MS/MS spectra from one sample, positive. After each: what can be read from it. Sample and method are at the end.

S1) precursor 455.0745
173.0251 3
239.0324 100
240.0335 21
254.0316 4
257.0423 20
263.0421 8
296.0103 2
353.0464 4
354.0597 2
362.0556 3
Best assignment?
Ion formula C24H16NaO8+; adduct and structure open. It comes off at 4.3 min.

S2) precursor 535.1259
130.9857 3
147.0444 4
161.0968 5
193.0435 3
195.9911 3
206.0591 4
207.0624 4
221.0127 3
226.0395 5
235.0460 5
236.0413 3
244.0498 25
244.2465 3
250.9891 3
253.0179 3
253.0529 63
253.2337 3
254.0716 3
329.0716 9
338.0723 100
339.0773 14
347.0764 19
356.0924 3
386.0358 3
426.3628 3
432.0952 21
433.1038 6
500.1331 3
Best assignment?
Unknown. It comes off at 4.2 min.

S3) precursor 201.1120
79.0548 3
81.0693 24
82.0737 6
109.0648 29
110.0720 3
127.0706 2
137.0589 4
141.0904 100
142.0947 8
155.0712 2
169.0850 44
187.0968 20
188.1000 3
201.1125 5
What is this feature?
Ion C10H17O4+, likely [M+H]+ of C10H16O4; structure open. It comes off at 4.5 min.
Candidates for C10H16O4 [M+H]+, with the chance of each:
- 21% dimethyl cyclohexanedicarboxylate, COC(=O)C1CCC(C(=O)OC)CC1
- 8% dimethyl cyclohexane-1,1-dicarboxylate, COC(=O)C1(C(=O)OC)CCCCC1
- 4% dimethyl (1R,2R)-cyclohexane-1,2-dicarboxylate, COC(=O)C1CCCCC1C(=O)OC
- 4% dimethyl 3-methylcyclopentane-1,1-dicarboxylate, COC(=O)C1(C(=O)OC)CCC(C)C1
- 63% other
Assigned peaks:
- 81.0693 C6H9+
- 109.0648 C7H9O+
- 141.0904 C8H13O2+
- 169.0850 C9H13O3+
- 187.0968 C9H15O4+
- 201.1125 precursor

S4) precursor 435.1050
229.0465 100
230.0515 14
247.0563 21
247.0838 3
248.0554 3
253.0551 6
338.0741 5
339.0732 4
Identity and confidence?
Ion formula C22H20NaO8+; adduct and structure open. It comes off at 4.1 min.
Assigned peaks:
- 229.0465 C11H10NaO4+
- 247.0563 C11H12NaO5+

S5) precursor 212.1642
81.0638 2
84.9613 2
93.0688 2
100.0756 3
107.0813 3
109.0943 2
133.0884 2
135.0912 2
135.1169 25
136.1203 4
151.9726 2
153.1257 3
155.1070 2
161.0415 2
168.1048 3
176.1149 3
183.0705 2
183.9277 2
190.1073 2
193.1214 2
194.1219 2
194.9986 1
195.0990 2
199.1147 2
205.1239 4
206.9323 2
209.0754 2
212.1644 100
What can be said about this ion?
Ion formula C12H22NO2+; adduct and structure open. It comes off at 4.0 min.
Assigned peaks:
- 93.0688 C7H9+
- 100.0756 C5H10NO+
- 135.1169 C10H15+
- 153.1257 C10H17O+
- 155.1070 C9H15O2+
- 212.1644 precursor

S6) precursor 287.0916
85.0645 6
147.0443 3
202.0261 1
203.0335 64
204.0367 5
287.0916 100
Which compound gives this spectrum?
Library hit: Oxypeucedanin; C16H14O5; [M+H]+; c1c2occc2c(OCC2OC2(C)C)c2ccc(=O)oc12. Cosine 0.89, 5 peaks. It comes off at 5.1 min.
Assigned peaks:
- 147.0443 C9H7O2+
- 203.0335 C11H7O4+ (*Oc1c2ccoc2cc2oc(=O)ccc12)
- 287.0916 precursor

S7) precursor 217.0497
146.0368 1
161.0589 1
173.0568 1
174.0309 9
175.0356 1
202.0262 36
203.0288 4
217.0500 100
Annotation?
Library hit: Bergapten; C12H8O4; [M+H]+; COc1c2ccoc2cc2oc(=O)ccc12. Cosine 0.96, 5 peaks. It comes off at 4.3 min.
Assigned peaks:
- 161.0589 C10H9O2+
- 217.0500 precursor

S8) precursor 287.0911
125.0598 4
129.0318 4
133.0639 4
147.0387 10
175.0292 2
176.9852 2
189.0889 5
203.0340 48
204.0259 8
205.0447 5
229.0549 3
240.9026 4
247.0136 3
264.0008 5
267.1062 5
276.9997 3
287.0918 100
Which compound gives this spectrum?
Ion C16H15O5+, likely [M+H]+ of C16H14O5; structure open. Class: Coumarins and derivatives. It comes off at 5.1 min.
Candidates, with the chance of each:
- 9% Oxypeucedanin, CC(C)(O)C(O)COc1c2ccoc2cc2oc(=O)ccc12 as [M+H-H2O]+
- 8% 4-(1-hydroxy-3-methylbut-3-enoxy)furo[3,2-g]chromen-7-one, C=C(C)CC(O)Oc1c2ccoc2cc2oc(=O)ccc12 as [M+H]+
- 5% 9-(2-hydroxy-3-methylbut-2-enoxy)furo[3,2-g]chromen-7-one, CC(C)=C(O)COc1c2occc2cc2ccc(=O)oc12 as [M+H]+
- 4% Heraclenin, CC1(C)OC1COc1c2occc2cc2ccc(=O)oc12 as [M+H]+
- 74% other
Assigned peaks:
- 125.0598 C7H9O2+
- 129.0318 C9H5O+
- 133.0639 C9H9O+
- 189.0889 C12H13O2+
- 203.0340 C11H7O4+
- 287.0918 precursor

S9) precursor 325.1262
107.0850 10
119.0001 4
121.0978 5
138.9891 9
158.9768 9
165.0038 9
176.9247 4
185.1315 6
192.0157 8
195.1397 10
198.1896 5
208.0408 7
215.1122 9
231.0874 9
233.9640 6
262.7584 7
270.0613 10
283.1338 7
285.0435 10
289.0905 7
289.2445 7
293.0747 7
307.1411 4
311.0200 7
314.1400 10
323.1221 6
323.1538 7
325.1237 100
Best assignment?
No annotation. It comes off at 3.6 min.

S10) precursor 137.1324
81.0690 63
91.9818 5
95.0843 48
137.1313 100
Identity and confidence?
Ion formula C10H17+; adduct and structure open. It comes off at 5.2 min.
Assigned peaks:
- 81.0690 C6H9+
- 95.0843 C7H11+
- 137.1313 precursor

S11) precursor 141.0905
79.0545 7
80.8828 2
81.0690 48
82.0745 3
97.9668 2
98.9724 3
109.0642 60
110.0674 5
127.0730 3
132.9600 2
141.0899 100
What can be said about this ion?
Ion formula C8H13O2+; adduct and structure open. It comes off at 4.5 min.
Assigned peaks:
- 79.0545 C6H7+
- 81.0690 C6H9+
- 109.0642 C7H9O+
- 141.0899 precursor

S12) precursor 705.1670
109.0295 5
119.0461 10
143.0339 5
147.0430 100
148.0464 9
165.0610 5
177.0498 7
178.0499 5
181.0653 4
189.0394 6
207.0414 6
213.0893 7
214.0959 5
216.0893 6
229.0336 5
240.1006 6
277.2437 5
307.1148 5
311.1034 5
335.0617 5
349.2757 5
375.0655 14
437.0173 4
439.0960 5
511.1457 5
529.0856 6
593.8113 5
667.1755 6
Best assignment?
Ion C27H31F2N4O16+; neutral C27H30F2N4O16, RDBE 14; structure open. It comes off at 3.1 min.
Assigned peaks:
- 109.0295 C3H6FO3+
- 119.0461 C3H7N2O3+
- 147.0430 C9H7O2+
- 214.0959 C12H12N3O+
- 667.1755 C27H31N4O16+

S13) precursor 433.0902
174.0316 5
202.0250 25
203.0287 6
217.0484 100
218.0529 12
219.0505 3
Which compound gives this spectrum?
Ion formula C24H17O8+; adduct and structure open. It comes off at 4.4 min.
Assigned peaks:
- 217.0484 C12H9O4+

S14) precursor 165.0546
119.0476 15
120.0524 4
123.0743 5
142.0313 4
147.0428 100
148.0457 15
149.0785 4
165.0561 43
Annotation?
Ion formula C9H9O3+; adduct and structure open. Class: Cinnamic acids and derivatives. It comes off at 2.9 min.
Assigned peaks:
- 119.0476 C8H7O+
- 147.0428 C9H7O2+
- 165.0561 precursor

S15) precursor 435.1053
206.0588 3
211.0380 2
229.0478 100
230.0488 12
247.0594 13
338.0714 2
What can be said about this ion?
Ion formula C22H20NaO8+; adduct and structure open. It comes off at 4.1 min.
Assigned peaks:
- 247.0594 C13H11O5+

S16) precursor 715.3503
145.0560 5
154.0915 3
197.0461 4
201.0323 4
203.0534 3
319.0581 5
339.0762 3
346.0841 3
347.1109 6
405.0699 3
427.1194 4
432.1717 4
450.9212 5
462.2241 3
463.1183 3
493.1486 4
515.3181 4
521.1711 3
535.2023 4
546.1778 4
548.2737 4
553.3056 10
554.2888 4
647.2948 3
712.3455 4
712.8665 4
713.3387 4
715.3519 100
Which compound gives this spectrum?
Unknown. It comes off at 5.0 min.

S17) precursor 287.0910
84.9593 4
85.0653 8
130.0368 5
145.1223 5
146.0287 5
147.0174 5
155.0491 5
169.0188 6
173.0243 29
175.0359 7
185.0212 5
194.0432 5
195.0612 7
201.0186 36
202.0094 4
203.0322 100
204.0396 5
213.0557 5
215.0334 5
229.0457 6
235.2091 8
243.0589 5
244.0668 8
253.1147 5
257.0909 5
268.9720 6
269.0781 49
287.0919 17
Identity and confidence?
Ion C16H15O5+, likely [M+H]+ of C16H14O5; structure open. Class: Coumarins and derivatives. It comes off at 4.6 min.
Candidates, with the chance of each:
- 7% HY-N3480, C=C(C)C(O)COc1c2occc2cc2ccc(=O)oc12 as [M+H]+
- 6% Heraclenol, CC(C)(O)C(O)COc1c2occc2cc2ccc(=O)oc12 as [M+H-H2O]+
- 5% 9-(2-hydroxy-3-methylbut-2-enoxy)furo[3,2-g]chromen-7-one, CC(C)=C(O)COc1c2occc2cc2ccc(=O)oc12 as [M+H]+
- 82% other
Assigned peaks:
- 85.0653 C5H9O+
- 155.0491 C11H7O+
- 203.0322 C11H7O4+
- 213.0557 C13H9O3+
- 215.0334 C12H7O4+
- 269.0781 C16H13O4+
- 287.0919 precursor

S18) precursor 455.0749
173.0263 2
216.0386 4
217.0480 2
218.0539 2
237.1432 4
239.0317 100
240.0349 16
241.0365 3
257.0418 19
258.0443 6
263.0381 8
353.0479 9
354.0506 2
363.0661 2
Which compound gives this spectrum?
Ion formula C24H16NaO8+; adduct and structure open. It comes off at 4.3 min.

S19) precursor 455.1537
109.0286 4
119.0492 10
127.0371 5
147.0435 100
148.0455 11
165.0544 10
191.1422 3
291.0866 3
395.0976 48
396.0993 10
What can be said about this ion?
Ion C21H27O11+, likely [M+H]+ of C21H26O11; structure open. It comes off at 3.0 min.
Assigned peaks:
- 109.0286 C6H5O2+
- 119.0492 C8H7O+
- 147.0435 C9H7O2+
- 165.0544 C9H9O3+
- 395.0976 C18H19O10+

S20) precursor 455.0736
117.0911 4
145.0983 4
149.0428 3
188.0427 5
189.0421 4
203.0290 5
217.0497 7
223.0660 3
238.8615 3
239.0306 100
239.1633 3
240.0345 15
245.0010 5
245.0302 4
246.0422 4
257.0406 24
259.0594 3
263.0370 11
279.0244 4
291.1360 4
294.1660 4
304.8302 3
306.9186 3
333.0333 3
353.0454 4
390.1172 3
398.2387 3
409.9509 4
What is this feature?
Ion formula C24H16NaO8+; adduct and structure open. It comes off at 4.3 min.
Assigned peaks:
- 217.0497 C12H9O4+
- 239.0306 C12H8NaO4+
- 245.0302 C9H9O8+
- 257.0406 C12H10NaO5+

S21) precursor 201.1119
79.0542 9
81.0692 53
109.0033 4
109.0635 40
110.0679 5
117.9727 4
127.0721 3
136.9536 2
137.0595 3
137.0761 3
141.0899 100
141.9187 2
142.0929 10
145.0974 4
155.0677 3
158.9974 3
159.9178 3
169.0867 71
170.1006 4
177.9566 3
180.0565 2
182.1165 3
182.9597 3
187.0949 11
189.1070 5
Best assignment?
Ion C10H17O4+, likely [M+H]+ of C10H16O4; structure open. It comes off at 4.5 min.
Candidates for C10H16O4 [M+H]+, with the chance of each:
- 21% dimethyl cyclohexanedicarboxylate, COC(=O)C1CCC(C(=O)OC)CC1
- 8% dimethyl cyclohexane-1,1-dicarboxylate, COC(=O)C1(C(=O)OC)CCCCC1
- 4% dimethyl (1R,2R)-cyclohexane-1,2-dicarboxylate, COC(=O)C1CCCCC1C(=O)OC
- 4% dimethyl 3-methylcyclopentane-1,1-dicarboxylate, COC(=O)C1(C(=O)OC)CCC(C)C1
- 63% other
Assigned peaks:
- 79.0542 C6H7+
- 81.0692 C6H9+
- 109.0635 C7H9O+
- 141.0899 C8H13O2+
- 169.0867 C9H13O3+
- 187.0949 C9H15O4+

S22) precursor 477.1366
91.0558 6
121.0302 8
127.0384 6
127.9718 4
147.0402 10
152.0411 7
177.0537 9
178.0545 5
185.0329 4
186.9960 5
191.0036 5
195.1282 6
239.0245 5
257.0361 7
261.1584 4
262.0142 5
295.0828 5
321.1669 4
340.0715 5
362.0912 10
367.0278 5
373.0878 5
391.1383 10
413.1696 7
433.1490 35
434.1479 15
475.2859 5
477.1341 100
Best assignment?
Ion C21H26NaO11+, likely [M+Na]+ of C21H26O11; structure open. Another ion of the same compound would help confirm this. It comes off at 3.0 min.
Assigned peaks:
- 127.0384 C6H7O3+
- 147.0402 C7H8NaO2+
- 177.0537 C10H9O3+
- 191.0036 C2H7O10+
- 295.0828 C14H15O7+
- 433.1490 C20H26NaO9+
- 477.1341 precursor

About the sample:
Sample origin: Citrus medica
Acquired on: maXis 4G
Strain: Citron
Material: leaf
Extract: ethanol
Title: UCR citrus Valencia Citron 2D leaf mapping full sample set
